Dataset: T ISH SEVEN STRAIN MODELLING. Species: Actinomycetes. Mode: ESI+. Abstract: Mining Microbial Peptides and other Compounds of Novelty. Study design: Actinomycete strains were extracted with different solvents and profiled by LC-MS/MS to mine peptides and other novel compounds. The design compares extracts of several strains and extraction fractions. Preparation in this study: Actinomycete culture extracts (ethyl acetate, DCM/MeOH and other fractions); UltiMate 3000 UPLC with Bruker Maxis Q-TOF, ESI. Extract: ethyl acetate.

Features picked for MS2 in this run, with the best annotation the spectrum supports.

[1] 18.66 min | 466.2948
strong (>30%): 298.217 [C20H28NO+] 448.286 [C29H38NO3+ loss of H2O]
medium (5-30%): 151.076 [C9H11O2+] 169.102 [C13H13+] 253.196 [C19H25+] 263.180 [C20H23+] 270.222 [C19H28N+] 280.207 [C20H26N+] 281.191 [C20H25O+] 286.181 [C18H24NO2+] 304.194 316.228 [C20H30NO2+] 340.192 [C21H26NO3+] 430.275 [C29H36NO2+ loss of 2 H2O]
weak (<5%): 143.086 145.101 150.092 [C9H12NO+] 155.086 [C12H11+] 181.102 183.117 [C14H15+] 190.123 194.154 207.117 268.207 299.202 [C20H27O2+] 322.181 [C21H24NO2+] 374.234 [C22H32NO4+ loss of C7H8] 382.239
What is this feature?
Composition C29H40NO4+; not identified further. Estimated probability 0.97.

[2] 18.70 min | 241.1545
strong (>30%): 140.107 [C8H14NO+] 181.134 [C10H17N2O+ loss of C2H4O2] 199.144 [C10H19N2O2+ loss of C2H2O]
medium (5-30%): 112.076 [C6H10NO+] 122.096 [C8H12N+] 123.080 [C8H11O+] 130.086 [C6H12NO2+] 164.107 [C10H14NO+ loss of C2H7NO2] 182.118 [C10H16NO2+ loss of C2H5NO] 223.144 [C12H19N2O2+ loss of H2O]
weak (<5%): 111.092 139.123 [C8H15N2+] 142.086 [C7H12NO2+ loss of C5H9NO] 164.152 182.162 199.167
Which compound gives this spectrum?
Ion C12H21N2O3+, likely [M+H]+ of C12H20N2O3; structure open. Estimated probability 0.84.

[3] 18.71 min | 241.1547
strong (>30%): 140.107 [C8H14NO+] 181.134 [C10H17N2O+ loss of C2H4O2] 199.144 [C10H19N2O2+ loss of C2H2O]
medium (5-30%): 112.076 [C6H10NO+] 122.096 [C8H12N+] 130.086 [C6H12NO2+] 164.107 [C10H14NO+ loss of C2H7NO2] 182.118 [C10H16NO2+ loss of C2H5NO] 223.144 [C12H19N2O2+ loss of H2O]
weak (<5%): 111.092 123.080 [C8H11O+] 139.123 [C8H15N2+] 142.086 [C7H12NO2+ loss of C5H9NO] 164.151 182.163
What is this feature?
Ion C12H21N2O3+, likely [M+H]+ of C12H20N2O3; structure open. Estimated probability 0.84.

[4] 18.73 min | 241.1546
strong (>30%): 122.096 [C8H12N+] 140.107 [C8H14NO+] 181.133 [C10H17N2O+ loss of C2H4O2] 199.144 [C10H19N2O2+ loss of C2H2O]
medium (5-30%): 112.075 [C6H10NO+] 123.080 [C8H11O+] 130.086 [C6H12NO2+] 139.123 [C8H15N2+] 164.107 [C10H14NO+ loss of C2H7NO2] 182.117 [C10H16NO2+ loss of C2H5NO] 223.144 [C12H19N2O2+ loss of H2O]
weak (<5%): 111.092 142.086 [C7H12NO2+ loss of C5H9NO] 164.151 182.162
What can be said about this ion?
Ion C12H21N2O3+, likely [M+H]+ of C12H20N2O3; structure open. Estimated probability 0.84.

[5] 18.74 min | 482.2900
strong (>30%): 298.216 [C20H28NO+] 314.211 [C20H28NO2+] 316.226 [C20H30NO2+] 446.268 [C29H36NO3+ loss of 2 H2O] 464.278 [C29H38NO4+ loss of H2O]
medium (5-30%): 149.059 [C9H9O2+] 169.100 [C13H13+] 181.101 [C14H13+] 211.148 [C16H19+] 221.132 [C17H17+] 229.158 [C16H21O+] 246.184 [C16H24NO+] 253.195 [C19H25+] 263.179 [C20H23+] 270.184 [C18H24NO+] 280.206 [C20H26N+] 281.189 [C20H25O+] 286.179 [C18H24NO2+] 288.159 [C17H22NO3+] 288.194 [C18H26NO2+] 296.199 [C20H26NO+] 332.221 [C20H30NO3+] 354.171 [C21H24NO4+] 372.179 [C21H26NO5+] 378.242 [C25H32NO2+] 394.236 [C25H32NO3+ loss of C4H8O2] 396.251 [C25H34NO3+ loss of C4H6O2] 418.273 [C28H36NO2+ loss of CH2O2 + H2O]
What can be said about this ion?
Composition C29H40NO5+; not identified further. Estimated probability 0.99.

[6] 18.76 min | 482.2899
strong (>30%): 298.217 [C20H28NO+] 316.227 [C20H30NO2+] 464.280 [C29H38NO4+ loss of H2O]
medium (5-30%): 138.128 [C9H16N+] 149.060 [C9H9O2+] 169.101 [C13H13+] 181.101 [C14H13+] 206.154 [C13H20NO+] 211.148 [C16H19+] 229.159 [C16H21O+] 246.185 [C16H24NO+] 253.195 [C19H25+] 263.180 [C20H23+] 280.206 [C20H26N+] 281.190 [C20H25O+] 286.180 [C18H24NO2+] 288.160 [C17H22NO3+] 288.196 [C18H26NO2+] 296.201 [C20H26NO+] 314.212 [C20H28NO2+] 332.223 [C20H30NO3+] 354.171 [C21H24NO4+] 372.181 [C21H26NO5+] 378.243 [C25H32NO2+] 394.237 [C25H32NO3+ loss of C4H8O2] 396.253 [C25H34NO3+ loss of C4H6O2] 428.258 [C29H34NO2+ loss of 3 H2O] 446.269 [C29H36NO3+ loss of 2 H2O]
Which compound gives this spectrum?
Composition C29H40NO5+; not identified further. Estimated probability 0.99.

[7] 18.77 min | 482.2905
strong (>30%): 298.216 [C20H28NO+] 314.211 [C20H28NO2+] 316.227 [C20H30NO2+] 464.278 [C29H38NO4+ loss of H2O]
medium (5-30%): 149.060 [C9H9O2+] 169.101 [C13H13+] 181.101 [C14H13+] 193.101 [C15H13+] 211.148 [C16H19+] 229.158 [C16H21O+] 246.185 [C16H24NO+] 253.195 [C19H25+] 263.179 [C20H23+] 270.185 [C18H24NO+] 280.205 [C20H26N+] 281.190 [C20H25O+] 286.180 [C18H24NO2+] 288.159 [C17H22NO3+] 288.195 [C18H26NO2+] 296.200 [C20H26NO+] 332.222 [C20H30NO3+] 354.169 [C21H24NO4+] 372.180 [C21H26NO5+] 378.243 [C25H32NO2+] 394.237 [C25H32NO3+ loss of C4H8O2] 396.253 [C25H34NO3+ loss of C4H6O2] 428.258 [C29H34NO2+ loss of 3 H2O] 446.268 [C29H36NO3+ loss of 2 H2O]
Best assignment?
Composition C29H40NO5+; not identified further. Estimated probability 0.99.

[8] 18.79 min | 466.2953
strong (>30%): 298.216 [C20H28NO+] 448.283 [C29H38NO3+ loss of H2O]
medium (5-30%): 151.075 [C9H11O2+] 155.085 [C12H11+] 169.101 [C13H13+] 190.122 [C12H16NO+] 253.195 [C19H25+] 263.178 [C20H23+] 270.221 [C19H28N+] 280.205 [C20H26N+] 281.189 [C20H25O+] 286.179 [C18H24NO2+] 304.193 316.226 [C20H30NO2+] 322.179 [C21H24NO2+] 340.190 [C21H26NO3+] 374.232 [C22H32NO4+ loss of C7H8] 430.273 [C29H36NO2+ loss of 2 H2O]
weak (<5%): 143.085 [C11H11+] 150.091 154.122 172.112 183.116 [C14H15+] 194.153 207.116 [C16H15+] 268.205 299.199 [C20H27O2+] 382.238
Identity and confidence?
Composition C29H40NO4+; not identified further. Estimated probability 0.97.

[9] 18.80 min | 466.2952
strong (>30%): 298.216 [C20H28NO+] 448.284 [C29H38NO3+ loss of H2O]
medium (5-30%): 151.075 [C9H11O2+] 155.086 [C12H11+] 169.101 [C13H13+] 190.122 [C12H16NO+] 253.196 [C19H25+] 263.179 [C20H23+] 270.221 [C19H28N+] 280.206 [C20H26N+] 281.190 [C20H25O+] 286.180 [C18H24NO2+] 304.193 316.227 [C20H30NO2+] 322.181 [C21H24NO2+] 340.190 [C21H26NO3+] 430.273 [C29H36NO2+ loss of 2 H2O]
weak (<5%): 143.085 [C11H11+] 145.101 154.122 [C9H16NO+] 181.101 [C14H13+] 183.117 [C14H15+] 194.153 [C12H20NO+] 195.117 221.133 [C17H17+] 299.200 [C20H27O2+] 300.232 [C20H30NO+] 420.290 [C28H38NO2+ loss of CH2O2]
Identity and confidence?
Composition C29H40NO4+; not identified further. Estimated probability 0.97.

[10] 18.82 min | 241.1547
strong (>30%): 122.096 [C8H12N+] 140.107 [C8H14NO+] 181.133 [C10H17N2O+ loss of C2H4O2] 199.144 [C10H19N2O2+ loss of C2H2O]
medium (5-30%): 112.075 [C6H10NO+] 123.080 [C8H11O+] 130.086 [C6H12NO2+] 164.107 [C10H14NO+ loss of C2H7NO2] 182.117 [C10H16NO2+ loss of C2H5NO] 223.144 [C12H19N2O2+ loss of H2O]
weak (<5%): 111.091 139.123 [C8H15N2+] 142.086 [C7H12NO2+ loss of C5H9NO] 164.151 182.162
What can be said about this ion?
Ion C12H21N2O3+, likely [M+H]+ of C12H20N2O3; structure open. Estimated probability 0.84.

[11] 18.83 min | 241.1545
strong (>30%): 140.107 [C8H14NO+] 181.134 [C10H17N2O+ loss of C2H4O2] 199.144 [C10H19N2O2+ loss of C2H2O]
medium (5-30%): 112.076 [C6H10NO+] 122.096 [C8H12N+] 130.086 [C6H12NO2+] 139.123 [C8H15N2+] 164.107 [C10H14NO+ loss of C2H7NO2] 182.118 [C10H16NO2+ loss of C2H5NO] 223.144 [C12H19N2O2+ loss of H2O]
weak (<5%): 111.092 123.080 [C8H11O+] 142.086 [C7H12NO2+ loss of C5H9NO] 164.151 182.162
Annotation?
Ion C12H21N2O3+, likely [M+H]+ of C12H20N2O3; structure open. Estimated probability 0.84.

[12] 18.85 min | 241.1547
strong (>30%): 122.097 [C8H12N+] 140.107 [C8H14NO+] 181.134 [C10H17N2O+ loss of C2H4O2] 199.144 [C10H19N2O2+ loss of C2H2O]
medium (5-30%): 112.076 [C6H10NO+] 130.086 [C6H12NO2+] 139.123 [C8H15N2+] 164.107 [C10H14NO+ loss of C2H7NO2] 182.118 [C10H16NO2+ loss of C2H5NO] 223.144 [C12H19N2O2+ loss of H2O]
weak (<5%): 111.092 123.081 [C8H11O+] 142.086 [C7H12NO2+ loss of C5H9NO] 164.152 182.163
Which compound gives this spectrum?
Ion C12H21N2O3+, likely [M+H]+ of C12H20N2O3; structure open. Estimated probability 0.84.
